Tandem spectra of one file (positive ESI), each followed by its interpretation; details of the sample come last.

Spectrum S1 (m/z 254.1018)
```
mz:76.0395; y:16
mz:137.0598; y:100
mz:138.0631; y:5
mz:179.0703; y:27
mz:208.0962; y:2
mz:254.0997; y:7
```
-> Ion C12H16NO5+, likely [M+H]+ of C12H15NO5; structure open. Estimated probability 0.97. RT 1.7 min.
Annotated peaks: 76.0395 = C2H6NO2+ (C10H10O3 lost); 137.0598 = C8H9O2+ (C4H7NO3 lost); 179.0703 = C10H11O3+ (C2H5NO2 lost); 254.0997 = C12H16NO5+ (precursor)
Chance of each structure for C12H15NO5 [M+H]+: 2-[3-(4-hydroxy-3-methoxyphenyl)propanoylamino]acetic acid, COc1cc(CCC(=O)NCC(=O)O)ccc1O (in silico), p=15%; other, p=85%

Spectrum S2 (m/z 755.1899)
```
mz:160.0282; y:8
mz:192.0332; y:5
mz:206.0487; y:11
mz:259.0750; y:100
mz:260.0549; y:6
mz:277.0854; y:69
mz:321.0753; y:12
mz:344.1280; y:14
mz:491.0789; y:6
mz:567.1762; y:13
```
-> Not annotated. RT 1.5 min.

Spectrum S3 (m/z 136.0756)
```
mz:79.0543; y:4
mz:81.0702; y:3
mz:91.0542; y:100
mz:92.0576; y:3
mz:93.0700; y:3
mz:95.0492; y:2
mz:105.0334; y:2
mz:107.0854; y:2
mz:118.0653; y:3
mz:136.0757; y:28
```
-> The ion is C8H10NO+. Estimated probability 1.00. RT 1.7 min.
Annotated peaks: 79.0543 = C6H7+ (C2H3NO lost); 91.0542 = C7H7+ (CH3NO lost); 136.0757 = C8H10NO+ (precursor)

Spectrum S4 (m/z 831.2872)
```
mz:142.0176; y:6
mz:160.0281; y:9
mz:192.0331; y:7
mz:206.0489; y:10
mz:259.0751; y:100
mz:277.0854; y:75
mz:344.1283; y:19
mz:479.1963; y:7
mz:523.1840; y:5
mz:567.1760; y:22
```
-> Not annotated. RT 1.5 min.

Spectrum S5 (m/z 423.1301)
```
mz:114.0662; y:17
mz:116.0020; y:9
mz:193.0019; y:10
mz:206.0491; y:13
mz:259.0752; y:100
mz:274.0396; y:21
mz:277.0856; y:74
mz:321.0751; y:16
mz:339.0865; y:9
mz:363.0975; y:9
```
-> No confident match or formula. RT 1.7 min.

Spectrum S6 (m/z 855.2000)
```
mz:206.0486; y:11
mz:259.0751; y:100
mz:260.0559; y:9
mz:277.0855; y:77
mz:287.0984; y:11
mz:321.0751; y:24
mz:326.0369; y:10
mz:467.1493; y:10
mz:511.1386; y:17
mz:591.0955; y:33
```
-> No annotation. RT 1.5 min.

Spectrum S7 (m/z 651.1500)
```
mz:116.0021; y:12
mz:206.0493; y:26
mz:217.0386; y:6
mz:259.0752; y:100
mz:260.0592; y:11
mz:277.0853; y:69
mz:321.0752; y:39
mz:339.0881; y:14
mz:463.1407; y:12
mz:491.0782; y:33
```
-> Unknown. RT 1.7 min.

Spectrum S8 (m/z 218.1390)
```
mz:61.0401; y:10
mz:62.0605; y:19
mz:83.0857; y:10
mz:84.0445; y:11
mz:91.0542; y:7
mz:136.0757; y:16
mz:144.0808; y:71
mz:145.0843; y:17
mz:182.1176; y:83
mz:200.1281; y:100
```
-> The ion is C10H20NO4+. Estimated probability 1.00. RT 1.7 min.
Annotated peaks: 62.0605 = C2H8NO+ (C8H12O3 lost); 83.0857 = C6H11+ (C4H9NO4 lost); 84.0445 = C4H6NO+ (C6H14O3 lost); 91.0542 = C7H7+ (C3H13NO4 lost); 136.0757 = C8H10NO+ (C2H10O3 lost); 182.1176 = C10H16NO2+ (2 H2O lost); 200.1281 = C10H18NO3+ (H2O lost)

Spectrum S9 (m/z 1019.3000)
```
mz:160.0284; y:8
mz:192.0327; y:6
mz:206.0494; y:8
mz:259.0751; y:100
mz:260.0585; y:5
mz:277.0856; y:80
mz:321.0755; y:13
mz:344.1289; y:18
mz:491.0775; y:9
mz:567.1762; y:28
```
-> Unknown. RT 1.6 min.

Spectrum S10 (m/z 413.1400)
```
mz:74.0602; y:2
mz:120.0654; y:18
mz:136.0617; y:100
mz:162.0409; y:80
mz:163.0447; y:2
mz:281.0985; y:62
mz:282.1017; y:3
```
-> Neutral formula C15H20N6O8 ([M+H]+); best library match N6-Threonylcarbamoyladenosine, SMILES CC(O)C(NC(=O)Nc1ncnc2c1ncn2C1OC(CO)C(O)C1O)C(=O)O. RT 1.6 min.
Annotated peaks: 74.0602 = C3H8NO+; 120.0654 = C4H10NO3+ (*NC(C(=O)O)C(C)O); 136.0617 = C5H6N5+ protonated adenine; 162.0409 = C6H4N5O+; 281.0985 = C10H13N6O4+ (*n1cnc2c(NC(=O)NC(C(=O)O)C(C)O)ncnc21)

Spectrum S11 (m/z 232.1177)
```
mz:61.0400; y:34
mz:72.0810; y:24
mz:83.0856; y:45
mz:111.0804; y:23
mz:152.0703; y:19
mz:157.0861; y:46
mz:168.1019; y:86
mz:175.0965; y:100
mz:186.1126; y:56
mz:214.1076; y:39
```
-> The ion is C10H18NO5+. Estimated probability 1.00. RT 1.7 min.
Annotated peaks: 72.0810 = C4H10N+ (C6H8O5 lost); 83.0856 = C6H11+ (C4H7NO5 lost); 111.0804 = C7H11O+ (C3H7NO4 lost); 152.0703 = C8H10NO2+ (C2H8O3 lost); 157.0861 = C8H13O3+ (C2H5NO2 lost); 168.1019 = C9H14NO2+ (CH2O2 + H2O lost); 175.0965 = C8H15O4+ (C2H3NO lost); 186.1126 = C9H16NO3+ (CH2O2 lost); 214.1076 = C10H16NO4+ (H2O lost)

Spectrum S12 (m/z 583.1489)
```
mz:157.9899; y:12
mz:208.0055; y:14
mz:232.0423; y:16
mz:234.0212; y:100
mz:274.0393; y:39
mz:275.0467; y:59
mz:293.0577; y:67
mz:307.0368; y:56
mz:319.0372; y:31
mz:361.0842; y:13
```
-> Not annotated. RT 1.5 min.

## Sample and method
Organism: Homo sapiens
MS platform: Q Exactive
Preparation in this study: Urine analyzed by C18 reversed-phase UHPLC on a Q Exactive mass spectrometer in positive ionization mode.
Material: urine
Clinical group: healthy
Method: C18 RP-UHPLC positive mode, Q Exactive
Title: SEED Grants - - Urine
Tags: GNPS, Urine, SEED Grants, Metabolomics
Accession: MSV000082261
